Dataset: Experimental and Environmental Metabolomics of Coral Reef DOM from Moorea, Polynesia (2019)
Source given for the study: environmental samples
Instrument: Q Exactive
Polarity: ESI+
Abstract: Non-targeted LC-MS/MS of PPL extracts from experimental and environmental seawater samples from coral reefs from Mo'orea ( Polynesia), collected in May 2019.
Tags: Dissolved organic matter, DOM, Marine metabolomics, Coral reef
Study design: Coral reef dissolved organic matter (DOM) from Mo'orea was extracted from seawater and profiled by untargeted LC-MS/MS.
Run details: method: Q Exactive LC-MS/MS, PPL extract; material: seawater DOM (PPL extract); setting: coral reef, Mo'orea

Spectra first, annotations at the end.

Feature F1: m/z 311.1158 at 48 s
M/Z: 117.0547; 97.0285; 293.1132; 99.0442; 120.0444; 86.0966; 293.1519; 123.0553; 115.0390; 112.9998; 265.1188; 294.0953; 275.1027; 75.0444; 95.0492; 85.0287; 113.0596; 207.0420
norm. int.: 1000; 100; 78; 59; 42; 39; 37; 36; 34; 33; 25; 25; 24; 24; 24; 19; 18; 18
label: C5H9O3+ loss of C7H14O4S; C5H5O2+; -; C5H7O2+; -; -; -; -; -; -; -; -; -; -; -; -; -; -
Feature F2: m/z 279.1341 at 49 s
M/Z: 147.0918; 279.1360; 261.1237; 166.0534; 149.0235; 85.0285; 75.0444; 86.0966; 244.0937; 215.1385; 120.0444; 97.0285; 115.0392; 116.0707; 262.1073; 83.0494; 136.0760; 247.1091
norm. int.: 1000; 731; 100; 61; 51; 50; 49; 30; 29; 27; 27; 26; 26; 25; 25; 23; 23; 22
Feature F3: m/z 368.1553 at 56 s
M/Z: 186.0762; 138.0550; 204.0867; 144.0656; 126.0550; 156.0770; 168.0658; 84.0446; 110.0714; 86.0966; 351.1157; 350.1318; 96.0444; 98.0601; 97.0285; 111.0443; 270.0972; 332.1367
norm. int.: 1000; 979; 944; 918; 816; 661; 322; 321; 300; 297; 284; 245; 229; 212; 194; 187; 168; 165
label: C8H12NO4+ loss of C6H14O6; C7H8NO2+; C8H14NO5+ loss of C6H12O5; C6H10NO3+; C6H8NO2+; -; C8H10NO3+; C4H6NO+; -; C5H12N+; -; -; C5H6NO+; C5H8NO+; C5H5O2+; C6H7O2+; C12H16NO6+ loss of C2H10O4; -
Feature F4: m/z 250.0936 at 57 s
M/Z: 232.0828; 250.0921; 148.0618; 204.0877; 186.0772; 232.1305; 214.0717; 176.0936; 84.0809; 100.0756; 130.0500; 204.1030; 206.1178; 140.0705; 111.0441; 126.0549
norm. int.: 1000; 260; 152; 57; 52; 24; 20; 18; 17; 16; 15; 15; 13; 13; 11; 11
label: C10H10N5O2+ loss of H2O; C10H12N5O3+ precursor; C6H6N5+ loss of C4H6O3; C9H10N5O+ loss of CH2O2; C9H8N5+ loss of CH2O2 + H2O; -; -; -; -; -; -; -; -; -; -; -
Feature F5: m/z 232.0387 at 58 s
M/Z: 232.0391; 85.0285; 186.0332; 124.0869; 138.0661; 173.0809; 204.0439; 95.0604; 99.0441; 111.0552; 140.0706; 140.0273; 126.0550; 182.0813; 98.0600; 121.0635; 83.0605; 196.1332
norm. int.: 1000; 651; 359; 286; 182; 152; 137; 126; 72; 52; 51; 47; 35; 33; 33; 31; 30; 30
label: C7H10N3O4S+ precursor; C4H5O2+ loss of C3H5N3O2S; C6H8N3O2S+ loss of CH2O2; C6H10N3+ loss of CO4S; C6H8N3O+ loss of CH2O3S; -; C6H10N3O3S+ loss of CO; C5H7N2+ loss of C2H3NO4S; C5H7O2+ loss of C2H3N3O2S; C5H7N2O+ loss of C2H3NO3S; -; C5H6N3S+ loss of C2H4O4; C6H8NO2+ loss of CH2N2O2S; -; C5H8NO+ loss of C2H2N2O3S; -; C4H7N2+ loss of C3H3NO4S; -
Feature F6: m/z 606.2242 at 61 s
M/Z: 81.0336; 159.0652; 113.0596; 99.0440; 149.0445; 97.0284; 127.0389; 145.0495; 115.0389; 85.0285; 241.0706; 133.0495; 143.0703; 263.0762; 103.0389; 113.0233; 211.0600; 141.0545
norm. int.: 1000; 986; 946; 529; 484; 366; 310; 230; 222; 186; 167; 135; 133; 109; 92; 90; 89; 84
label: C5H5O+; C7H11O4+; C6H9O2+; C5H7O2+; C5H9O5+; C5H5O2+; C6H7O3+; C6H9O4+; C5H7O3+; C4H5O2+; C11H13O6+; C5H9O4+; C7H11O3+; C10H15O8+; C4H7O3+; C5H5O3+; C10H11O5+; C7H9O3+
Feature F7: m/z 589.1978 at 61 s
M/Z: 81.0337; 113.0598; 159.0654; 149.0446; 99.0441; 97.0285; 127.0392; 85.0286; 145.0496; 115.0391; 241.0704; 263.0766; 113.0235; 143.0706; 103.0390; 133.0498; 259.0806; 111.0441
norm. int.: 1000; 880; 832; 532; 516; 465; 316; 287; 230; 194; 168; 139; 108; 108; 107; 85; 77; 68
label: C5H5O+; C6H9O2+; C7H11O4+; C5H9O5+; C5H7O2+; C5H5O2+; C6H7O3+; C4H5O2+; C6H9O4+; C5H7O3+; C11H13O6+; C10H15O8+; C5H5O3+; C7H11O3+; C4H7O3+; C5H9O4+; C11H15O7+; C6H7O2+
Feature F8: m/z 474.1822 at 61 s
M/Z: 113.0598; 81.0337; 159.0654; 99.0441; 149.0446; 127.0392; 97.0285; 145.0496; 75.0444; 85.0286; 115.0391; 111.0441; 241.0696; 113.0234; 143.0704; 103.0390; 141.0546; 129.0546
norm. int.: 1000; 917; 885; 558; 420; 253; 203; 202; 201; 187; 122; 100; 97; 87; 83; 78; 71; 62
label: C6H9O2+; C5H5O+; C7H11O4+; C5H7O2+; C5H9O5+; C6H7O3+; C5H5O2+; C6H9O4+; C3H7O2+; C4H5O2+; C5H7O3+; C6H7O2+; -; C5H5O3+; C7H11O3+; C4H7O3+; C7H9O3+; C6H9O3+
Feature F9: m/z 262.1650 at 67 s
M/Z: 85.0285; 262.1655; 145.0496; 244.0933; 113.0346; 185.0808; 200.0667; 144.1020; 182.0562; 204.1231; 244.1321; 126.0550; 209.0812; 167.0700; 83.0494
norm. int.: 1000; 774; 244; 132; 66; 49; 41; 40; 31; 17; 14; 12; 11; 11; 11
label: C4H5O2+ loss of C8H19NO3; C12H24NO5+ precursor; C6H9O4+ loss of C6H15NO; -; -; C9H13O4+ loss of C3H11NO; -; -; -; -; -; -; -; -; -
Feature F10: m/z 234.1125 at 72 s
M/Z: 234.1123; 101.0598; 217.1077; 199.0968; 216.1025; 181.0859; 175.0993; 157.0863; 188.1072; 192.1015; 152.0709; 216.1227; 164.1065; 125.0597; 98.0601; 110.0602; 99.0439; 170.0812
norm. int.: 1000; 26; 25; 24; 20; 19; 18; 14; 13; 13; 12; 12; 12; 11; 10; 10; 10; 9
label: C13H16NO3+ precursor; C5H9O2+ loss of C8H7NO; -; -; C13H14NO2+ loss of H2O; C10H13O3+ loss of C3H3N; C11H13NO+•; C8H13O3+ loss of C5H3N; C12H14NO+ loss of CH2O2; C11H14NO2+ loss of C2H2O; C8H10NO2+ loss of C5H6O; -; C10H14NO+ loss of C3H2O2; C7H9O2+ loss of C6H7NO; C5H8NO+ loss of C8H8O2; C6H8NO+ loss of C7H8O2; C5H7O2+ loss of C8H9NO; C8H12NO3+ loss of C5H4
Feature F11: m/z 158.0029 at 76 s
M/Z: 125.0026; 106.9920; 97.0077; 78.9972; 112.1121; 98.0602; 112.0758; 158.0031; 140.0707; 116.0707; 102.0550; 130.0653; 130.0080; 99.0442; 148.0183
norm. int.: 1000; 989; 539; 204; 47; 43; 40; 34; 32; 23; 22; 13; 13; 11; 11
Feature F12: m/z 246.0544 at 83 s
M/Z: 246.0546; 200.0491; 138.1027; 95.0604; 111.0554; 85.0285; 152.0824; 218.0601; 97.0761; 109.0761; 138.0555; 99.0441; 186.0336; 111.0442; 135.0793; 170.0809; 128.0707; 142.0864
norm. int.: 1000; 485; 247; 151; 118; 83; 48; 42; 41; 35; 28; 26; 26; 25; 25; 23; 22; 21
label: C8H12N3O4S+ precursor; C7H10N3O2S+ loss of CH2O2; C7H12N3+ loss of CO4S; C5H7N2+ loss of C3H5NO4S; C5H7N2O+ loss of C3H5NO3S; C4H5O2+ loss of C4H7N3O2S; C7H10N3O+ loss of CH2O3S; C7H12N3O3S+ loss of CO; C5H9N2+ loss of C3H3NO4S; C6H9N2+ loss of C2H3NO4S; C7H8NO2+ loss of CH4N2O2S; C5H7O2+ loss of C3H5N3O2S; C6H8N3O2S+ loss of C2H4O2; C6H7O2+ loss of C2H5N3O2S; -; C8H12NO3+ loss of N2OS; C6H10NO2+ loss of C2H2N2O2S; C7H12NO2+ loss of CN2O2S
Feature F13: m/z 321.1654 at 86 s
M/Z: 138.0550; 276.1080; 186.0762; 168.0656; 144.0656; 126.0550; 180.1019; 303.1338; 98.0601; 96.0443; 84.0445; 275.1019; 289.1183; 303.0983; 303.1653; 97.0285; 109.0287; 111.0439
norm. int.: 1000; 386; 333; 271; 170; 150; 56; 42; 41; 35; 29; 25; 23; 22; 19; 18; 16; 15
label: C7H8NO2+ loss of C6H17NO5; C11H18NO7+ loss of C2H7N; C8H12NO4+ loss of C5H13NO3; C8H10NO3+ loss of C5H15NO4; C6H10NO3+ loss of C7H15NO4; C6H8NO2+ loss of C7H17NO5; C10H14NO2+ loss of C3H11NO5; -; C5H8NO+; -; -; -; -; -; -; -; -; -
Feature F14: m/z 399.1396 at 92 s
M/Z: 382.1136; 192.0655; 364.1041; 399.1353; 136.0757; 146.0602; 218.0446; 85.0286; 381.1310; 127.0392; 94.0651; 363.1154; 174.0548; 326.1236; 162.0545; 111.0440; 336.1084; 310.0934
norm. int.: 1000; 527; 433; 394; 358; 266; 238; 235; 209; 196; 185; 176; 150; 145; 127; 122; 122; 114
label: C17H20NO9+ loss of NH3; C10H10NO3+; -; C17H23N2O9+ precursor; C8H10NO+; C9H8NO+; C11H8NO4+ loss of C6H15NO5; C4H5O2+; -; C6H7O3+; C6H8N+; -; C10H8NO2+; C15H20NO7+ loss of C2H3NO2; C9H8NO2+; C6H7O2+; C16H18NO7+ loss of CH5NO2; -
Feature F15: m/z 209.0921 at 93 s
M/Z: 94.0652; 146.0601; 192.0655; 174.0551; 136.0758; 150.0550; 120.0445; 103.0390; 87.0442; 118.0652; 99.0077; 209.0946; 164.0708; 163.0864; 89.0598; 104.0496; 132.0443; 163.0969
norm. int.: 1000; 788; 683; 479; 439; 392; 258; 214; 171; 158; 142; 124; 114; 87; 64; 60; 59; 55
label: C6H8N+ loss of C4H5NO3; C9H8NO+ loss of CH5NO2; C10H10NO3+ loss of NH3; C10H8NO2+ loss of H2O + NH3; C8H10NO+ loss of C2H3NO2; C8H8NO2+ loss of C2H5NO; C7H6NO+ loss of C3H7NO2; -; -; C8H8N+ loss of C2H5NO3; C4H3O3+ loss of C6H10N2; C10H13N2O3+ precursor; C9H10NO2+ loss of CH3NO; C9H11N2O+ loss of CH2O2; -; C7H6N+ loss of C3H7NO3; C8H6NO+ loss of C2H7NO2; -
Feature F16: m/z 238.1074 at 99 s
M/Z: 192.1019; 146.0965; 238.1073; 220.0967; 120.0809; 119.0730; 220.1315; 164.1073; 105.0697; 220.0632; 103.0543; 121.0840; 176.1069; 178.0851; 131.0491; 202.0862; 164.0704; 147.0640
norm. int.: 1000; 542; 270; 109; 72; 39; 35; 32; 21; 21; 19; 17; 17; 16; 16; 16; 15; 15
label: C11H14NO2+ loss of CH2O2; C10H12N+ loss of C2H4O4; C12H16NO4+ precursor; C12H14NO3+ loss of H2O; C8H10N+ loss of C4H6O4; -; -; -; -; -; -; -; -; -; -; -; -; -
Feature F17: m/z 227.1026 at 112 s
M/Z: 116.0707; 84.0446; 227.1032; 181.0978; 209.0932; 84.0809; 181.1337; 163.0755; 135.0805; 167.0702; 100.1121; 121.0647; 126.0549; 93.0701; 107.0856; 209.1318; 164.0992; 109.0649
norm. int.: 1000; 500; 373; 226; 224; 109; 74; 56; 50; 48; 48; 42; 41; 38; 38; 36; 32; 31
label: C5H10NO2+ loss of C5H5NO2; C4H6NO+ loss of C6H9NO3; C10H15N2O4+ precursor; C9H13N2O2+ loss of CH2O2; C10H13N2O3+ loss of H2O; C5H10N+ loss of C5H5NO4; -; -; C9H11O+ loss of CH4N2O3; C9H11O3+ loss of CH4N2O; -; C8H9O+ loss of C2H6N2O3; C6H8NO2+ loss of C4H7NO2; -; -; -; -; -
Feature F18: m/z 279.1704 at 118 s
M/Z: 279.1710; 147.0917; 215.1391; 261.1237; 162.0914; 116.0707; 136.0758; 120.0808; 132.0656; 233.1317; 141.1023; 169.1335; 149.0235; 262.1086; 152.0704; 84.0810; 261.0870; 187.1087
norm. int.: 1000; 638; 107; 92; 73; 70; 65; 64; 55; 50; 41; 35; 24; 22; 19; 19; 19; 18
label: C15H23N2O3+ precursor; C9H11N2+ loss of C6H12O3; C10H19N2O3+ loss of C5H4; -; C10H12NO+ loss of C5H11NO2; C5H10NO2+ loss of C10H13NO; C8H10NO+ loss of C7H13NO2; C8H10N+ loss of C7H13NO3; C5H10NO3+ loss of C10H13N; -; C7H13N2O+ loss of C8H10O2; C9H17N2O+ loss of C6H6O2; -; -; -; -; -; -
Feature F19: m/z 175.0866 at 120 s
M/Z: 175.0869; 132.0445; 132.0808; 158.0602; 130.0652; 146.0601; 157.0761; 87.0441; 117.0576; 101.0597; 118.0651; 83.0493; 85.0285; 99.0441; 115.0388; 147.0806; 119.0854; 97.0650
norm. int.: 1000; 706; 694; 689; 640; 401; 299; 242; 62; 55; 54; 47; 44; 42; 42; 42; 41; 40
label: C10H11N2O+ precursor; C8H6NO+ loss of C2H5N; C9H10N+ loss of HNCO; C10H8NO+ loss of NH3; C9H8N+ loss of CH3NO; C9H8NO+ loss of CH3N; C10H9N2+ loss of H2O; -; -; -; C8H8N+ loss of C2H3NO; C5H7O+ loss of C5H4N2; -; -; -; -; C9H11+ loss of CN2O; C6H9O+ loss of C4H2N2
Feature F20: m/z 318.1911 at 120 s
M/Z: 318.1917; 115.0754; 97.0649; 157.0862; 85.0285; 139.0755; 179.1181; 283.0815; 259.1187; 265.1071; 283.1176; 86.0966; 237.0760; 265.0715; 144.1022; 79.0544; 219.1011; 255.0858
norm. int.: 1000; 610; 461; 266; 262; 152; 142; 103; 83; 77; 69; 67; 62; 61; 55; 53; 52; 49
label: C15H28NO6+ precursor; C6H11O2+; C6H9O+; C8H13O3+ loss of C7H15NO3; C4H5O2+; C8H11O2+ loss of C7H17NO4; -; -; C12H19O6+ loss of C3H9N; -; -; C5H12N+; -; -; C7H14NO2+ loss of C8H14O4; C6H7+; C13H15O3+ loss of C2H13NO3; -

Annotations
F1 (311.1158): Ion formula C12H23O7S+; adduct and structure open.
F2 (279.1341): Not annotated.
F3 (368.1553): Likely formula C14H25NO10 ([M+H]+, ion C14H26NO10+).
F4 (250.0936): Likely formula C10H11N5O3 ([M+H]+, ion C10H12N5O3+).
Ranked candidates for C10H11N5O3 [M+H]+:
O=C(O)C(=CCNc1ncnc2nc[nH]c12)CO (in silico), p=8%
8,5'-Cyclo-2'-deoxyadenosine, Nc1ncnc2c1nc1n2C2CC(O)C(O2)C1O, p=6%
none of these, p=86%
F5 (232.0387): Likely formula C7H9N3O4S ([M+H]+, ion C7H10N3O4S+).
F6 (606.2242): Best ion formula, uncertain: C22H40NO18+.
F7 (589.1978): Best ion formula, uncertain: C22H37O18+.
F8 (474.1822): Likely formula C17H28O14 ([M+NH4]+, ion C17H32NO14+).
F9 (262.1650): CAR 5:0;O, C12H23NO5, [M+H]+; acylcarnitine by its class-specific fragments.
F10 (234.1125): Ion formula C13H16NO3+; adduct and structure open.
F11 (158.0029): No annotation.
F12 (246.0544): Best ion formula, uncertain: C8H12N3O4S+.
F13 (321.1654): Ion formula C13H25N2O7+; adduct and structure open.
F14 (399.1396): Likely formula C17H22N2O9 ([M+H]+, ion C17H23N2O9+). Class: Organooxygen compounds.
F15 (209.0921): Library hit: Kynurenine; C10H12N2O3; [M+H]+; Nc1ccccc1C(=O)CC(N)C(=O)O. (Organic oxygen compounds / Organooxygen compounds)
F16 (238.1074): Likely formula C12H15NO4 ([M+H]+, ion C12H16NO4+).
Ranked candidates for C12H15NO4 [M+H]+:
1-carboxyethylphenylalanine, CC(NC(Cc1ccccc1)C(=O)O)C(=O)O, p=30%
none of these, p=70%
F17 (227.1026): Likely formula C10H14N2O4 ([M+H]+, ion C10H15N2O4+). Class: Carboxylic acids and derivatives.
F18 (279.1704): Best ion formula, uncertain: C15H23N2O3+.
F19 (175.0866): Ion formula C10H11N2O+; adduct and structure open.
F20 (318.1911): CAR 8:1;O2, C15H27NO6, [M+H]+; acylcarnitine by its class-specific fragments.
